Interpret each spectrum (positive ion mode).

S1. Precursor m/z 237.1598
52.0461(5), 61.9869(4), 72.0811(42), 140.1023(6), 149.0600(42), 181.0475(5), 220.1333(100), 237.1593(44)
Assigned ions: 220.1333 C13H18NO2+, 149.0600 C9H9O2+, 72.0811 C4H10N+. Likely formula C13H20N2O2 ([M+H]+, ion C13H21N2O2+). Estimated probability 0.95. Retention 0.8 min.
Chance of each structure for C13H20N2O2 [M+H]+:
- 10% N-(4-aminobutyl)-3-(2-hydroxyphenyl)propanamide, NCCCCNC(=O)CCc1ccccc1O
- 8% N-(4-aminobutyl)-3-(4-hydroxyphenyl)propanimidic acid, NCCCCNC(=O)CCc1ccc(O)cc1
- 3% NCCCCNC(=O)CCc1cccc(O)c1 (in silico)
- 79% none of these

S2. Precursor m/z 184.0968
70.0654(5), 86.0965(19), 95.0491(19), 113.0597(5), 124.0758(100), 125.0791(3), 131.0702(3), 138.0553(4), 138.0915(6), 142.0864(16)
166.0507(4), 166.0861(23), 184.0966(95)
Fragment formulas: 166.0861 C9H12NO2+, 124.0758 C7H10NO+. Ion formula C9H14NO3+; adduct and structure open. Estimated probability 1.00. Retention 0.6 min.

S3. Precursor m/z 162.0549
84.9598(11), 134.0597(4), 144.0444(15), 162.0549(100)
Main product ions: 144.0444 C9H6NO+, 134.0597 C8H8NO+. Likely formula C9H7NO2 ([M+H]+, ion C9H8NO2+). Estimated probability 0.98. Retention 0.6 min.
Chance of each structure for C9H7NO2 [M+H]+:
- 30% Quinoline-4,8-diol, Oc1ccnc2c(O)cccc12
- 15% 1,5-isoquinolinediol, O=c1[nH]ccc2c(O)cccc12
- 11% 9H-1,5-benzoxazepin-8-one, O=C1C=CC2=C(C1)OC=CC=N2
- 44% none of these

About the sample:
Organism: Mus musculus
MS platform: Q Exactive
Study design: Male C57BL/6N mice were immunized with heat-killed Mycobacterium vaccae or vehicle, then kept under normal light:dark cycles or chronic disruption of rhythms, with some exposed to social defeat. Fecal metabolomes were profiled by LC-MS/MS on days -1, 48 and 62 to test effects of immunization and rhythm disruption.
Sample metadata: method: C18 reverse phase, positive mode, Q Exactive; material: feces; strain: C57BL/6N; social defeat: SHC; time: day -1; setting: chronic disruption of rhythms; treatment: vehicle (borate-buffered saline); latitude and longitude as deposited: 40.10 N, 107.25 W
Data set: ONR Primary - Stool
Accession: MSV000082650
